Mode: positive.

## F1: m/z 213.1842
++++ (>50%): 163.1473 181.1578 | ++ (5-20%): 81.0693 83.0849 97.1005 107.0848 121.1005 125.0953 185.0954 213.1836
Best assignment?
Composition C13H25O2+; not identified further. Estimated probability 1.00. Retention 521 s.
Assigned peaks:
m/z 81.0693 C6H9+
m/z 83.0849 C6H11+
m/z 97.1005 C7H13+
m/z 107.0848 C8H11+
m/z 125.0953 C8H13O+ loss of C5H12O
m/z 163.1473 C12H19+ loss of CH6O2
m/z 181.1578 C12H21O+ loss of CH4O
m/z 213.1836 precursor
Possible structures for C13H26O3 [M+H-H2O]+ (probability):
methyl 5-hydroxydodecanoate, CCCCCCCC(O)CCCC(=O)OC (0.07)
methyl 10-hydroxydodecanoate, CCC(O)CCCCCCCCC(=O)OC (0.05)
methyl 4-hydroxydodecanoate, CCCCCCCCC(O)CCC(=O)OC (0.03)
not listed (0.85)

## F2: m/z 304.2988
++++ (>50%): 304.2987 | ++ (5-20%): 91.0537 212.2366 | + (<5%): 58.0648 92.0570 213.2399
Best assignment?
Benzododecinium, CCCCCCCCCCCC[N+](C)(C)Cc1ccccc1 or a close isomer (C21H38N, [M]+). Estimated probability 0.93. Retention 522 s.
Assigned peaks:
m/z 58.0648 C3H8N+
m/z 91.0537 C7H7+
m/z 212.2366 C14H30N+ loss of C7H8
m/z 304.2987 precursor
Possible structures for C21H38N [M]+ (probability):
Benzododecinium, CCCCCCCCCCCC[N+](C)(C)Cc1ccccc1 (0.93)
not listed (0.07)

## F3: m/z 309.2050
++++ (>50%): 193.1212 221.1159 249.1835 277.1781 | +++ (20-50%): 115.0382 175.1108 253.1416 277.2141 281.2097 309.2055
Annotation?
Composition C18H29O4+; not identified further. Estimated probability 0.93. Retention 527 s.
Assigned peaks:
m/z 115.0382 C5H7O3+
m/z 175.1108 C12H15O+
m/z 193.1212 C12H17O2+
m/z 221.1159 C13H17O3+ loss of C5H12O
m/z 249.1835 C16H25O2+ loss of C2H4O2
m/z 253.1416 C14H21O4+ loss of C4H8
m/z 277.1781 C17H25O3+ loss of CH4O
m/z 281.2097 C17H29O3+ loss of CO
m/z 309.2055 precursor

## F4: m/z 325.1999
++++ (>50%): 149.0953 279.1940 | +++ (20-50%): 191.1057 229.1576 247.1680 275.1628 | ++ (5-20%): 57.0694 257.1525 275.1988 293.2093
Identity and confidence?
C18H29O5+; most likely C18H28O5 as [M+H]+. No structure assigned. Estimated probability 0.96. Retention 538 s.
Assigned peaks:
m/z 57.0694 C4H9+
m/z 149.0953 C10H13O+
m/z 191.1057 C12H15O2+
m/z 229.1576 C16H21O+ loss of C2H8O4
m/z 247.1680 C16H23O2+ loss of C2H6O3
m/z 257.1525 C17H21O2+ loss of CH8O3
m/z 275.1628 C17H23O3+ loss of CH6O2
m/z 279.1940 C17H27O3+ loss of CH2O2

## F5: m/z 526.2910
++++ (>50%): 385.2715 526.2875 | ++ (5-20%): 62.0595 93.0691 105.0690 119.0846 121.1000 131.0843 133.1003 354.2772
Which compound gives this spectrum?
Composition C27H45NO7P+; not identified further. Class: Glycerophospholipids. Estimated probability 1.00. Retention 541 s.
Assigned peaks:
m/z 62.0595 C2H8NO+
m/z 93.0691 C7H9+
m/z 105.0690 C8H9+
m/z 119.0846 C9H11+
m/z 121.1000 C9H13+
m/z 131.0843 C10H11+
m/z 133.1003 C10H13+
m/z 354.2772 C24H36NO+
m/z 385.2715 C25H37O3+
m/z 526.2875 precursor

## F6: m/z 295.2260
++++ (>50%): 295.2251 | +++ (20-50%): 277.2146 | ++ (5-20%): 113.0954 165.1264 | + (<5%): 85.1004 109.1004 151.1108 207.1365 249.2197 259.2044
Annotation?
C18H31O3+; most likely C18H30O3 as [M+H]+. No structure assigned. Estimated probability 0.85. Retention 543 s.
Assigned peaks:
m/z 85.1004 C6H13+
m/z 109.1004 C8H13+
m/z 113.0954 C7H13O+
m/z 151.1108 C10H15O+
m/z 165.1264 C11H17O+
m/z 207.1365 C13H19O2+ loss of C5H12O
m/z 249.2197 C17H29O+ loss of CH2O2
m/z 259.2044 C18H27O+ loss of 2 H2O
m/z 277.2146 C18H29O2+ loss of H2O
m/z 295.2251 precursor
Possible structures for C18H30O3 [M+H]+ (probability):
8-(5-hexylfuran-2-yl)octanoic acid, CCCCCCc1ccc(CCCCCCCC(=O)O)o1 (0.30)
not listed (0.70)

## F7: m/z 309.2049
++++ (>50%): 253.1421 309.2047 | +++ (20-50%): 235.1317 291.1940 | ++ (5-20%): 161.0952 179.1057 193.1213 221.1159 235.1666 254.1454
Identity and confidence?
Composition C18H29O4+; not identified further. Estimated probability 0.98. Retention 547 s.
Assigned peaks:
m/z 161.0952 C11H13O+
m/z 179.1057 C11H15O2+
m/z 193.1213 C12H17O2+
m/z 221.1159 C13H17O3+ loss of C5H12O
m/z 235.1317 C14H19O3+ loss of C4H10O
m/z 253.1421 C14H21O4+ loss of C4H8
m/z 291.1940 C18H27O3+ loss of H2O
m/z 309.2047 precursor

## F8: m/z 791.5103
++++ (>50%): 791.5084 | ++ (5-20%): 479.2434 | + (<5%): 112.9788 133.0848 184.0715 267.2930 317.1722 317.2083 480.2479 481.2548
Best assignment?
No annotation. Retention 550 s.

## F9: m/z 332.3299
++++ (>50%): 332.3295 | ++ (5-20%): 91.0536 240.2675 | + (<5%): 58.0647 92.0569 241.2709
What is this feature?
Benzyl-dimethyl-tetradecylammonium, CCCCCCCCCCCCCC[N+](C)(C)Cc1ccccc1 or a close isomer (C23H42N, [M]+). Class: Benzene and substituted derivatives. Estimated probability 0.96. Retention 551 s.
Assigned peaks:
m/z 58.0647 C3H8N+
m/z 91.0536 C7H7+
m/z 240.2675 C16H34N+ loss of C7H8
m/z 332.3295 precursor
Possible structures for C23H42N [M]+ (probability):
Benzyl-dimethyl-tetradecylammonium, CCCCCCCCCCCCCC[N+](C)(C)Cc1ccccc1 (0.96)
not listed (0.04)

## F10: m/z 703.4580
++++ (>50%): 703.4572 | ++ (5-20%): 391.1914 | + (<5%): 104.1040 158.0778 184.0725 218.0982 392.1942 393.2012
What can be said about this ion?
Not annotated. Retention 553 s.

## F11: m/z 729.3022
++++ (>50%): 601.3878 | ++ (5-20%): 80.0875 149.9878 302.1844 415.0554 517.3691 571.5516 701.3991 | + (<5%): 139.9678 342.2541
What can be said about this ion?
Unknown. Retention 557 s.

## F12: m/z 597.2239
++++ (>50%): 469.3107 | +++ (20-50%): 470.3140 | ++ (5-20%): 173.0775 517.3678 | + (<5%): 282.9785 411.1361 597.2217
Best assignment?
Unassigned. Retention 558 s.

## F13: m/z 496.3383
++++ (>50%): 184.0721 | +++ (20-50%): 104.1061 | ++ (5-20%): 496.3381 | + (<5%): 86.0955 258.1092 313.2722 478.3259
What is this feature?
lysophosphatidylcholine; LPC 16:0; C24H50NO7P; [M+H]+. Retention 560 s.
Assigned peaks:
m/z 104.1061 C5H14NO+
m/z 184.0721 C5H15NO4P+
m/z 478.3259 C24H49NO6P+ loss of H2O
m/z 496.3381 precursor

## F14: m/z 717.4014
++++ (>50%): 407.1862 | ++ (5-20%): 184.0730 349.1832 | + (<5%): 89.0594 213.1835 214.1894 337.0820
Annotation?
No confident match or formula. Retention 565 s.

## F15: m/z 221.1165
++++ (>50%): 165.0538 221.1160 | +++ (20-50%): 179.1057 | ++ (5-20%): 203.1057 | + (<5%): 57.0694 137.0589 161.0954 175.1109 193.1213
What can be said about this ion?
Composition C13H17O3+; not identified further. Estimated probability 1.00. Retention 567 s.
Assigned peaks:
m/z 165.0538 C9H9O3+ loss of C4H8
m/z 179.1057 C11H15O2+ loss of C2H2O
m/z 193.1213 C12H17O2+ loss of CO
m/z 203.1057 C13H15O2+ loss of H2O
m/z 221.1160 precursor

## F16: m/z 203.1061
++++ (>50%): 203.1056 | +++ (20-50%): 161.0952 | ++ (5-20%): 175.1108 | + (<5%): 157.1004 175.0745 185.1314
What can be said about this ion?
Composition C13H15O2+; not identified further. Estimated probability 1.00. Retention 567 s.
Assigned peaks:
m/z 161.0952 C11H13O+ loss of C2H2O
m/z 175.1108 C12H15O+ loss of CO
m/z 203.1056 precursor

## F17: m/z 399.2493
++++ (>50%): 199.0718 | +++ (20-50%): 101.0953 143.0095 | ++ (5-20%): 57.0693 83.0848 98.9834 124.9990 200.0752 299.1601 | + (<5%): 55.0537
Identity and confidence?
[M+H]+, C18H39O7P, CCCCOCCOP(=O)(OCCOCCCC)OCCOCCCC, Tri(butoxyethyl)phosphate [level 2]. (Organic phosphoric acids and derivatives). Retention 574 s.
Assigned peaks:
m/z 57.0693 C4H9+
m/z 83.0848 C6H11+
m/z 98.9834 H4O4P+
m/z 101.0953 C6H13O+
m/z 124.9990 C2H6O4P+
m/z 143.0095 C2H8O5P+
m/z 199.0718 C6H16O5P+
m/z 299.1601 C12H28O6P+

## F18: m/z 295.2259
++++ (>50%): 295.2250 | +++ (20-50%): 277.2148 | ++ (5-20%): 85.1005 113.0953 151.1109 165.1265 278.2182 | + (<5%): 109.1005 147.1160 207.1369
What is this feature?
Composition C18H31O3+; not identified further. Class: Fatty Acyls. Estimated probability 1.00. Retention 590 s.
Assigned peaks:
m/z 85.1005 C6H13+
m/z 109.1005 C8H13+
m/z 113.0953 C7H13O+
m/z 147.1160 C11H15+
m/z 151.1109 C10H15O+
m/z 165.1265 C11H17O+
m/z 207.1369 C13H19O2+ loss of C5H12O
m/z 277.2148 C18H29O2+ loss of H2O
m/z 295.2250 precursor

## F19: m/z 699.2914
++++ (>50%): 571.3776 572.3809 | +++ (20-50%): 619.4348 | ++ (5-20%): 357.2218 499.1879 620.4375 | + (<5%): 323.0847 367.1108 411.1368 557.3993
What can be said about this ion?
No annotation. Retention 595 s.

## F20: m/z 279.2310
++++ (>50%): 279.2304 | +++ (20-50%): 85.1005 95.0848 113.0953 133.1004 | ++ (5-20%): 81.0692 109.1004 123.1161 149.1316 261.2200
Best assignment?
Composition C18H31O2+; not identified further. Possibly formed in the source. Estimated probability 1.00. Retention 598 s.
Assigned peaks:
m/z 81.0692 C6H9+
m/z 85.1005 C6H13+
m/z 95.0848 C7H11+
m/z 109.1004 C8H13+
m/z 113.0953 C7H13O+
m/z 123.1161 C9H15+
m/z 133.1004 C10H13+
m/z 149.1316 C11H17+
m/z 261.2200 C18H29O+ loss of H2O
m/z 279.2304 precursor

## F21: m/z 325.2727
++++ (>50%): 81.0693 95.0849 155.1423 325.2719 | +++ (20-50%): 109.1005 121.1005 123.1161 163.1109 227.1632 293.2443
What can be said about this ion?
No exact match. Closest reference: FA 18:3 ethyl ester ([M+H]+ 307.2632), shifted by +18.0106 (+H2O). 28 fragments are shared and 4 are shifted. Ion formula C20H37O3+. The formula is firmer than the structure. Retention 598 s.
Assigned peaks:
m/z 81.0693 C6H9+
m/z 95.0849 C7H11+
m/z 109.1005 C8H13+
m/z 121.1005 C9H13+
m/z 123.1161 C9H15+
m/z 155.1423 C10H19O+
m/z 163.1109 C11H15O+
m/z 227.1632 C13H23O3+ loss of C7H14
m/z 325.2719 precursor

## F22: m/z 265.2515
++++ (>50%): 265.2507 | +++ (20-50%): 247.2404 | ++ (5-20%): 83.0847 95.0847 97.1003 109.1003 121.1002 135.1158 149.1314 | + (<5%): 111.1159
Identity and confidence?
Composition C18H33O+; not identified further. Class: Fatty Acyls. Estimated probability 1.00. Retention 636 s.
Assigned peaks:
m/z 83.0847 C6H11+
m/z 95.0847 C7H11+
m/z 97.1003 C7H13+
m/z 109.1003 C8H13+
m/z 111.1159 C8H15+
m/z 121.1002 C9H13+
m/z 135.1158 C10H15+
m/z 149.1314 C11H17+
m/z 247.2404 C18H31+ loss of H2O
m/z 265.2507 precursor

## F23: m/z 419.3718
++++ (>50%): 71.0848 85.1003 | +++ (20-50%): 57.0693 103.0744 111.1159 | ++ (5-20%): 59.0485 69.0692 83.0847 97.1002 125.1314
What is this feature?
C24H51O5+; most likely C24H50O5 as [M+H]+. No structure assigned. Class: Organooxygen compounds. Estimated probability 0.93. Retention 652 s.
Assigned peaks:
m/z 57.0693 C4H9+
m/z 59.0485 C3H7O+
m/z 69.0692 C5H9+
m/z 71.0848 C5H11+
m/z 83.0847 C6H11+
m/z 85.1003 C6H13+
m/z 97.1002 C7H13+
m/z 103.0744 C5H11O2+
m/z 111.1159 C8H15+
m/z 125.1314 C9H17+
Possible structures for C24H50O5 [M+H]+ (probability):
CCCCCCCCCCCCOCC(C)OCC(C)OCC(C)OCC(C)O (0.09)
CCCCCCCCCCCCCOCC(C)OCC(C)OCC(C)OCCO (in silico) (0.03)
not listed (0.88)

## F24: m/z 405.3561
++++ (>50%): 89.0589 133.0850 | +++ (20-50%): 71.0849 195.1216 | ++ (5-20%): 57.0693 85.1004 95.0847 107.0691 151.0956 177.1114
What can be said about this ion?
C23H49O5+; most likely C23H48O5 as [M+H]+. No structure assigned. Class: Organooxygen compounds. Estimated probability 0.96. Retention 657 s.
Assigned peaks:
m/z 57.0693 C4H9+
m/z 71.0849 C5H11+
m/z 85.1004 C6H13+
m/z 95.0847 C7H11+
m/z 107.0691 C4H11O3+
m/z 151.0956 C6H15O4+
m/z 195.1216 C8H19O5+
Possible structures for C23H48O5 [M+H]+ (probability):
2-[2-[2-(2-pentadecoxyethoxy)ethoxy]ethoxy]ethanol, CCCCCCCCCCCCCCCOCCOCCOCCOCCO (0.30)
CC(C)CCCC(C)CCCC(C)CCOCCOCCOCCOCCO (0.04)
not listed (0.66)

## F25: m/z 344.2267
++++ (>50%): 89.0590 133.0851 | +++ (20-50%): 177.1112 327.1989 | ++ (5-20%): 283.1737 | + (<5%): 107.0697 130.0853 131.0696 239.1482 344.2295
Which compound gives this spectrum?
C14H30O8, seen as [M+NH4]+; assigned to heptaethylene glycol, OCCOCCOCCOCCOCCOCCOCCO. Class: Organooxygen compounds. Estimated probability 0.95. Retention 658 s.
Assigned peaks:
m/z 89.0590 C4H9O2+
m/z 107.0697 C4H11O3+
m/z 133.0851 C6H13O3+
m/z 177.1112 C8H17O4+
m/z 239.1482 C10H23O6+
m/z 283.1737 C12H27O7+ loss of C2H7NO
m/z 327.1989 C14H31O8+ loss of NH3
m/z 344.2295 precursor
Possible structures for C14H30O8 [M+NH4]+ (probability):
heptaethylene glycol, OCCOCCOCCOCCOCCOCCOCCO (0.95)
not listed (0.05)

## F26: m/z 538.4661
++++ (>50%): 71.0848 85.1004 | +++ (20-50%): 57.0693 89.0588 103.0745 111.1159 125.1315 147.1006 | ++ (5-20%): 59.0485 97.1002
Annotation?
C29H64NO7+; most likely C29H60O7 as [M+NH4]+. No structure assigned. Class: Organooxygen compounds. Estimated probability 0.91. Retention 659 s.
Assigned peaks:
m/z 57.0693 C4H9+
m/z 59.0485 C3H7O+
m/z 71.0848 C5H11+
m/z 85.1004 C6H13+
m/z 97.1002 C7H13+
m/z 103.0745 C5H11O2+
m/z 111.1159 C8H15+
m/z 125.1315 C9H17+
m/z 147.1006 C7H15O3+
Possible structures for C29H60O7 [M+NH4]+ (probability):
CCCCCCCCCCCCCOCC(C)OCC(C)OCC(C)OCC(C)OCCOCCO (0.25)
CCCCCCCCCCCCCCOCC(C)OCC(C)OCC(C)OCCOCCOCCO (0.04)
CCCCCCCCCCCCCCCOCC(C)OCC(C)OCCOCCOCCOCCO (0.03)
not listed (0.68)

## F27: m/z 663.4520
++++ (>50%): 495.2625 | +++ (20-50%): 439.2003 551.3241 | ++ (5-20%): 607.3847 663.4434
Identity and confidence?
Neutral formula C42H63O4P ([M+H]+); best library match Tris(2,4-di-tert-butylphenyl)phosphate, SMILES CC(C)(C)c1ccc(OP(=O)(Oc2ccc(C(C)(C)C)cc2C(C)(C)C)Oc2ccc(C(C)(C)C)cc2C(C)(C)C)c(C(C)(C)C)c1. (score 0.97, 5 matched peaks). Retention 664 s.
Assigned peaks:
m/z 439.2003 C26H32O4P+
m/z 495.2625 C30H40O4P+
m/z 551.3241 C34H48O4P+
m/z 663.4434 precursor

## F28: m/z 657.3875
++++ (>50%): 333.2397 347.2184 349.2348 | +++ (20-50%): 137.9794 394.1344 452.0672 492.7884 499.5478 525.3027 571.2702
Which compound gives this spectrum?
Unassigned. Retention 686 s.

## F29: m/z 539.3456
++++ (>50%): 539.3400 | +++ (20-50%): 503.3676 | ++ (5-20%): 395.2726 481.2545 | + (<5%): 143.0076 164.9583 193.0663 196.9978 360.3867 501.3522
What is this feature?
Not annotated. Retention 687 s.

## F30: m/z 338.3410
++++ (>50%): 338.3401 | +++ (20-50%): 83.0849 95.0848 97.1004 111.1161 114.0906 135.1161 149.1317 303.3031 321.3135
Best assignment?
[M+H]+ of FA 22:1 amide, C22H43NO; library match, given at the level the spectrum supports. Belongs to fatty acid amide. Retention 692 s.
Assigned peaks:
m/z 83.0849 C6H11+
m/z 95.0848 C7H11+
m/z 97.1004 C7H13+
m/z 111.1161 C8H15+
m/z 114.0906 C6H12NO+
m/z 135.1161 C10H15+
m/z 149.1317 C11H17+
m/z 303.3031 C22H39+ loss of H2O + NH3
m/z 321.3135 C22H41O+ loss of NH3
m/z 338.3401 precursor

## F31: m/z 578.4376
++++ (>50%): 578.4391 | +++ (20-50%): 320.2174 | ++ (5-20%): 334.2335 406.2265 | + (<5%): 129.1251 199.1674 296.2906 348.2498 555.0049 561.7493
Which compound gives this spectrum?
Not annotated. Retention 710 s.

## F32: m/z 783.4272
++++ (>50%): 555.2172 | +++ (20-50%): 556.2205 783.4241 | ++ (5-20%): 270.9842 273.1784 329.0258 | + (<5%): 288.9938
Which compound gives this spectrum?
Unassigned. Retention 745 s.

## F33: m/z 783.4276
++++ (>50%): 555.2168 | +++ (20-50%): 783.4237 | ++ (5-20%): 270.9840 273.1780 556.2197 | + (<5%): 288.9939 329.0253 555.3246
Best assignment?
No confident match or formula. Retention 759 s.

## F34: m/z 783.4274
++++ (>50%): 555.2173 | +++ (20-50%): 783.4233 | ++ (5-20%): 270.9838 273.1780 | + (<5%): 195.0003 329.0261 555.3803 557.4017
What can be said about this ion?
No confident match or formula. Retention 772 s.

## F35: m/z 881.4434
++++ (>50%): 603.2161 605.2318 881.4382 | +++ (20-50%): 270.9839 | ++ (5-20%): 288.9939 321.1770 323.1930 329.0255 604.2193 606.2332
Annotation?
Unassigned. Retention 792 s.

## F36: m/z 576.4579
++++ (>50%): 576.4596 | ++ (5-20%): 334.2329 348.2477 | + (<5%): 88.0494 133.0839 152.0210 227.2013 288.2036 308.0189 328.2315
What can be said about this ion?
Unknown. Retention 801 s.

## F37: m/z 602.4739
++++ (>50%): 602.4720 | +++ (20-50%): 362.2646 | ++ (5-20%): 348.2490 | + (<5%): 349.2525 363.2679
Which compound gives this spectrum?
C35H65NNaO5+; most likely C35H65NO5 as [M+Na]+. No structure assigned. Class: Carboxylic acids and derivatives. Estimated probability 0.99. Retention 810 s.
Assigned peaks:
m/z 348.2490 C19H35NNaO3+
m/z 362.2646 C20H37NNaO3+
m/z 602.4720 precursor
Possible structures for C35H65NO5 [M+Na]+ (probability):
COC(=O)CNC(=O)CC(CCCCCCCCCCCC(C)C)OC(=O)CCC=CCCCCCCCC(C)C (0.13)
2-[9-[(Z)-pentadec-9-enoyl]oxyoctadecanoylamino]acetic acid, CCCCCC=CCCCCCCCC(=O)OC(CCCCCCCCC)CCCCCCCC(=O)NCC(=O)O (0.12)
CC(C)CCCCCCCC=CCCC(=O)OC(CCCCCCCCCCCCC(C)C)CC(=O)NCC(=O)O (in silico) (0.07)
not listed (0.68)

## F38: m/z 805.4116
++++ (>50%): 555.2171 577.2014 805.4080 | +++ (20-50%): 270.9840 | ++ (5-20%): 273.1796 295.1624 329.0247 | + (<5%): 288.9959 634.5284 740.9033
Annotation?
No confident match or formula. Retention 816 s.

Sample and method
Source given for the study: environmental samples
Mass spectrometer: LTQ Orbitrap Elite
Material: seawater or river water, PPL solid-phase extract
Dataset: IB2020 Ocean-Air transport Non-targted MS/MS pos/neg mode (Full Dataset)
